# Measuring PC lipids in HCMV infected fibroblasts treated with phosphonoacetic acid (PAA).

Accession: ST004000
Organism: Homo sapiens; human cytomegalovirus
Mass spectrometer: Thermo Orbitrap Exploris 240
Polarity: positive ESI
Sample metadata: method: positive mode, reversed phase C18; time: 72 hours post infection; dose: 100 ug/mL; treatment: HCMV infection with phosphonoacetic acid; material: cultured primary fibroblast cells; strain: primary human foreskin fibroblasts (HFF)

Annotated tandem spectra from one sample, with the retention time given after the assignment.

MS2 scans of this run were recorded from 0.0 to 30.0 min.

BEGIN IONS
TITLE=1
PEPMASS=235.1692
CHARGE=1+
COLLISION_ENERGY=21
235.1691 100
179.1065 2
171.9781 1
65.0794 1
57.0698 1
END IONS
Ion formula C15H23O2+; adduct and structure open. Retention time: 25.1 min.
Peaks:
  57.0698 = C4H9+ (loss of C11H14O2)
  179.1065 = C11H15O2+ (loss of C4H8)
  235.1691 = C15H23O2+ precursor
Possible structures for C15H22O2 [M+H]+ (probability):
  3,5-Di-tert-butylsalicylaldehyde, CC(C)(C)c1cc(C=O)c(O)c(C(C)(C)C)c1, p=0.26
  3,5-Ditert-butyl-4-hydroxybenzaldehyde, CC(C)(C)c1cc(C=O)cc(C(C)(C)C)c1O, p=0.11
  1-(4-butoxyphenyl)pentan-1-one, CCCCOc1ccc(C(=O)CCCC)cc1, p=0.05
  none of these, p=0.58

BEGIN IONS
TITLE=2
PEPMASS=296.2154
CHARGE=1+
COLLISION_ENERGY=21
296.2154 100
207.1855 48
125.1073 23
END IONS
Ion C16H30N3S+; neutral C16H29N3S, RDBE 4; structure open. Retention time: 17.0 min.
Peaks:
  125.1073 = C7H13N2+ (loss of C9H17NS)
  207.1855 = C13H23N2+ (loss of C3H7NS)
  296.2154 = C16H30N3S+ precursor

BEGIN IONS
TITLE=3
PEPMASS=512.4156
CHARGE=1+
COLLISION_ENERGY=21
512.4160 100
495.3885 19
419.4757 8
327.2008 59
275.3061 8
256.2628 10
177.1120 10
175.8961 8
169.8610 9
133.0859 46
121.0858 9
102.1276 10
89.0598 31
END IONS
C26H58NO8+; most likely C26H54O8 as [M+NH4]+. No structure assigned. Retention time: 26.8 min.
Peaks:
  89.0598 = C4H9O2+
  121.0858 = C5H13O3+
  133.0859 = C6H13O3+
  177.1120 = C8H17O4+
  256.2628 = C16H34NO+
  327.2008 = C14H31O8+ (loss of C12H27N)
  495.3885 = C26H55O8+ (loss of NH3)
  512.4160 = C26H58NO8+ precursor
Possible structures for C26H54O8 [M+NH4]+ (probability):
  Dodecylheptaglycol, CCCCCCCCCCCCOCCOCCOCCOCCOCCOCCOCCO, p=0.18
  CCCCCCCCCCC(C)OCCOCCOCCOCCOCCOCCOCCO (in silico), p=0.07
  CCCCCCCC(CCCC)OCCOCCOCCOCCOCCOCCOCCO, p=0.06
  none of these, p=0.69

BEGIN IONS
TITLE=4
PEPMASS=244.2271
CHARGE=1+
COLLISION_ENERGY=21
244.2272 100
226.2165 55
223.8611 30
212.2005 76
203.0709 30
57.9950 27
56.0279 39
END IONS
Ion formula C14H30NO2+; adduct and structure open. Retention time: 22.9 min.
Peaks:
  212.2005 = C13H26NO+ (loss of CH4O)
  226.2165 = C14H28NO+ (loss of H2O)
  244.2272 = C14H30NO2+ precursor

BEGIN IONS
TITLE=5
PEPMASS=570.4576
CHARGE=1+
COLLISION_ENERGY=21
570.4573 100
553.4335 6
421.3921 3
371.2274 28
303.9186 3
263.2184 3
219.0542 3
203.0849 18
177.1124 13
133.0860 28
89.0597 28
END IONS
C29H64NO9+; most likely C29H60O9 as [M+NH4]+. No structure assigned. Retention time: 26.8 min.
Peaks:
  89.0597 = C4H9O2+
  133.0860 = C6H13O3+
  177.1124 = C8H17O4+
  371.2274 = C16H35O9+ (loss of C13H29N)
  570.4573 = C29H64NO9+ precursor
Possible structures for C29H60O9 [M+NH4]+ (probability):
  CCCCCCCCCCCC(C)OCCOCCOCCOCCOCCOCCOCCOCCO, p=0.23
  CCCCCCCCCCCCCOCCOCCOCCOCCOCCOCCOCCOCCO, p=0.06
  CCCCCCC(CCCCCC)OCCOCCOCCOCCOCCOCCOCCOCCO (in silico), p=0.03
  none of these, p=0.68

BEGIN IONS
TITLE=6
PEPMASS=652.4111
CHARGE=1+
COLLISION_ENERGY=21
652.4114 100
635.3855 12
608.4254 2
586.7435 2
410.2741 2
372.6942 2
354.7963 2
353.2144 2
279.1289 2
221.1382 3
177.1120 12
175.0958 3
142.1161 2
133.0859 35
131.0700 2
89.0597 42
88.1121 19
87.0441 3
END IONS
Ion formula C28H62NO15+; adduct and structure open. Likely class: Organooxygen compounds. Retention time: 21.9 min.
Peaks:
  87.0441 = C4H7O2+
  89.0597 = C4H9O2+
  131.0700 = C6H11O3+
  133.0859 = C6H13O3+
  175.0958 = C8H15O4+
  177.1120 = C8H17O4+
  221.1382 = C10H21O5+
  635.3855 = C28H59O15+ (loss of NH3)
  652.4114 = C28H62NO15+ precursor

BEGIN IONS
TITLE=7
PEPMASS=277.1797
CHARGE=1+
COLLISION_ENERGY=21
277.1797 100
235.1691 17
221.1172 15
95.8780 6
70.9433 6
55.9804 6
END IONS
Ion formula C17H25O3+; adduct and structure open. Retention time: 22.2 min.
Peaks:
  221.1172 = C13H17O3+ (loss of C4H8)
  235.1691 = C15H23O2+ (loss of C2H2O)
  277.1797 = C17H25O3+ precursor
Possible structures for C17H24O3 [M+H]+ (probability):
  COc1cc(CC=C(C)C)c(O)c2c1CCC(C)(C)O2, p=0.07
  COc1c2c(cc3c1OC(C)(C)CC3)OC(C)(C)CC2, p=0.04
  none of these, p=0.89

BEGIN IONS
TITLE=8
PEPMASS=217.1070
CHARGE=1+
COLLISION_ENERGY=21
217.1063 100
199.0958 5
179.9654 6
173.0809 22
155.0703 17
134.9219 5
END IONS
Ion formula probably C10H17O5+. Retention time: 26.3 min.
Peaks:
  155.0703 = C8H11O3+ (loss of C2H6O2)
  173.0809 = C8H13O4+ (loss of C2H4O)
  199.0958 = C10H15O4+ (loss of H2O)
  217.1063 = C10H17O5+ precursor
Possible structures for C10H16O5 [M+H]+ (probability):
  CC1OC2OC(C)C3OC(C)OC3C2O1, p=0.17
  none of these, p=0.83

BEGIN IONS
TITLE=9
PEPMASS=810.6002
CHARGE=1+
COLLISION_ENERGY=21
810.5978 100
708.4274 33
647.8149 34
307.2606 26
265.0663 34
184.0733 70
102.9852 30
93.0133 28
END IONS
phosphatidylcholine; PC 38:4; C46H84NO8P; [M+H]+. Retention time: 22.4 min.
Peaks:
  184.0733 = C5H15NO4P+
  810.5978 = C46H85NO8P+ precursor

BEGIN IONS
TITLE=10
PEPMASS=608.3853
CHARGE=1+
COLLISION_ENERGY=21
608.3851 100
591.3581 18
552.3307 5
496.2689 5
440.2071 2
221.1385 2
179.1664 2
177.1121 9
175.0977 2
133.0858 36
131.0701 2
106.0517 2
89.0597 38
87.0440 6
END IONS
[M+NH4]+ of C26H54O14. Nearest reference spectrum HO-PEG13-OH, OCCOCCOCCOCCOCCOCCOCCOCCOCCOCCOCCOCCOCCO; the fit is partial, so an isomer is as likely. Retention time: 21.9 min.
Peaks:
  87.0440 = C4H7O2+
  89.0597 = C4H9O2+
  133.0858 = C6H13O3+
  177.1121 = C8H17O4+
  221.1385 = C10H21O5+
  608.3851 = C26H58NO14+ precursor

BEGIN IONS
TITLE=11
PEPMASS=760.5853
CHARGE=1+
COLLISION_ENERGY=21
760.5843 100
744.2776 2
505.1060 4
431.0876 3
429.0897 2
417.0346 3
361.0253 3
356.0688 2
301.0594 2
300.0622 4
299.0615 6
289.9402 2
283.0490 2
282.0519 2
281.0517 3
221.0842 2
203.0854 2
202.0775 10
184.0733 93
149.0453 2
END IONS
C42H83NO8P+; most likely C42H82NO8P as [M+H]+. No structure assigned. Likely class: Glycerophospholipids. Retention time: 22.4 min.
Peaks:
  184.0733 = C5H15NO4P+
  760.5843 = C42H83NO8P+ precursor

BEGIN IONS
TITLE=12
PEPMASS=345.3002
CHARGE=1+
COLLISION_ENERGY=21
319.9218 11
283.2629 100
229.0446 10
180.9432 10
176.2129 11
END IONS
Ion formula C20H41O4+; adduct and structure open. Retention time: 27.1 min.
Peaks:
  283.2629 = C18H35O2+ (loss of C2H6O2)
Possible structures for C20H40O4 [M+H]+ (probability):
  2-(2-hydroxyethoxy)ethyl hexadecanoate, CCCCCCCCCCCCCCCC(=O)OCCOCCO, p=0.37
  14-(1-hydroxyethoxy)-3,3,14-trimethylpentadecanoic acid, CC(O)OC(C)(C)CCCCCCCCCCC(C)(C)CC(=O)O, p=0.04
  none of these, p=0.59

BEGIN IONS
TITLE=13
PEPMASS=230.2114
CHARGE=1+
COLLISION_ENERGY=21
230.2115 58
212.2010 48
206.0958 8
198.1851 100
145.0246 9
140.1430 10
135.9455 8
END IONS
C13H28NO2+; most likely C13H27NO2 as [M+H]+. No structure assigned. Retention time: 27.1 min.
Peaks:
  140.1430 = C9H18N+ (loss of C4H10O2)
  198.1851 = C12H24NO+ (loss of CH4O)
  212.2010 = C13H26NO+ (loss of H2O)
  230.2115 = C13H28NO2+ precursor

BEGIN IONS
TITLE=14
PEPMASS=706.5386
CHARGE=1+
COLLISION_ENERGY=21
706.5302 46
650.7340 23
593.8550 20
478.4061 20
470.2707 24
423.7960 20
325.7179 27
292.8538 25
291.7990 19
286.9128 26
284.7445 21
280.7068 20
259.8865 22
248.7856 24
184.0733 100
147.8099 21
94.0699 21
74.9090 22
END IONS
PC 30:0, C38H76NO8P, [M+H]+; phosphatidylcholine by its class-specific fragments. Sum composition; the individual chains are not resolved. Retention time: 22.6 min.
Peaks:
  184.0733 = C5H15NO4P+
  706.5302 = C38H77NO8P+ precursor

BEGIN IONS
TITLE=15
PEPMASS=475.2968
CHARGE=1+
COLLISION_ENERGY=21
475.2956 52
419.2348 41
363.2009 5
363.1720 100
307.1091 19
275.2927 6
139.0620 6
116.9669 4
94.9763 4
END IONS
C28H44O4P+; most likely C28H43O4P as [M+H]+. No structure assigned. Likely class: Organic phosphoric acids and derivatives. Retention time: 26.8 min.
Peaks:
  307.1091 = C16H20O4P+ (loss of C12H24)
  363.1720 = C20H28O4P+ (loss of C8H16)
  419.2348 = C24H36O4P+ (loss of C4H8)
  475.2956 = C28H44O4P+ precursor
Possible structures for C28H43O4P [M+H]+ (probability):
  bis(2,4-ditert-butylphenyl) hydrogen phosphate, CC(C)(C)c1ccc(OP(=O)(O)Oc2ccc(C(C)(C)C)cc2C(C)(C)C)c(C(C)(C)C)c1, p=0.55
  none of these, p=0.45

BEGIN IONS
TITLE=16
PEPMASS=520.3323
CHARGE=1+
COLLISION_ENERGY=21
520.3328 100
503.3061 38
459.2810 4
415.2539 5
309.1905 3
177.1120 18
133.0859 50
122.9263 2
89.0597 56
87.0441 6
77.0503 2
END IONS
Formula C22H46O12, ion [M+NH4]+. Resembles undecaethylene glycol (C(COCCOCCOCCOCCOCCOCCOCCO)OCCOCCOCCO) but not peak for peak; possibly an isomer. (Organic oxygen compounds / Organooxygen compounds). Retention time: 21.8 min.
Peaks:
  87.0441 = C4H7O2+
  89.0597 = C4H9O2+
  133.0859 = C6H13O3+
  177.1120 = C8H17O4+
  503.3061 = C22H47O12+ (loss of NH3)
  520.3328 = C22H50NO12+ precursor

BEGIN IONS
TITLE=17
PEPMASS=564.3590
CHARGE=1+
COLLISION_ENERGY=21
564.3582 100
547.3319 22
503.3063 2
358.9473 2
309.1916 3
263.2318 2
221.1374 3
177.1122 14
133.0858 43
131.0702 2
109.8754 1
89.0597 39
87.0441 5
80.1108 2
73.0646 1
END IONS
Neutral formula C24H50O13 ([M+NH4]+); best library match dodecaethylene glycol, SMILES OCCOCCOCCOCCOCCOCCOCCOCCOCCOCCOCCOCCO. Compound class: Organooxygen compounds. Retention time: 21.9 min.
Peaks:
  73.0646 = C4H9O+
  87.0441 = C4H7O2+
  89.0597 = C4H9O2+ from *CCOCCO
  131.0702 = C6H11O3+
  133.0858 = C6H13O3+ from *CCOCCOCCO
  177.1122 = C8H17O4+ from *CCOCCOCCOCCO
  221.1374 = C10H21O5+ from *CCOCCOCCOCCOCCO
  309.1916 = C14H29O7+ from *CCOCCOCCOCCOCCOCCOCCO
  503.3063 = C22H47O12+ from *OCCOCCOCCOCCOCCOCCOCCOCCOCCOCCOCCO
  547.3319 = C24H51O13+ (loss of NH3)
  564.3582 = C24H54NO13+ precursor

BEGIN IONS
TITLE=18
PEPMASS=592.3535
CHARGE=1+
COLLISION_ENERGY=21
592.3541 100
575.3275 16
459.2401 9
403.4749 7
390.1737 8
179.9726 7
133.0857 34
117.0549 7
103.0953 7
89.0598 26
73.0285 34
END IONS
C25H54NO14+; most likely C25H50O14 as [M+NH4]+. No structure assigned. Retention time: 21.9 min.
Peaks:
  73.0285 = C3H5O2+
  89.0598 = C4H9O2+
  117.0549 = C5H9O3+
  133.0857 = C6H13O3+
  575.3275 = C25H51O14+ (loss of NH3)
  592.3541 = C25H54NO14+ precursor
Possible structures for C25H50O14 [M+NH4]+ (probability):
  O=COCCOCCOCCOCCOCCOCCOCCOCCOCCOCCOCCOCCO (in silico), p=0.19
  COC(=O)COCCOCCOCCOCCOCCOCCOCCOCCOCCOCCOCCO, p=0.05
  O=C(O)CCOCCOCCOCCOCCOCCOCCOCCOCCOCCOCCOCCO, p=0.04
  none of these, p=0.72

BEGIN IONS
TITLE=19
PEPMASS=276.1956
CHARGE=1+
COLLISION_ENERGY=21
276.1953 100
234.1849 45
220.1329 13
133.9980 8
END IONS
Ion formula C17H26NO2+; adduct and structure open. Retention time: 26.5 min.
Peaks:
  220.1329 = C13H18NO2+ (loss of C4H8)
  234.1849 = C15H24NO+ (loss of C2H2O)
  276.1953 = C17H26NO2+ precursor
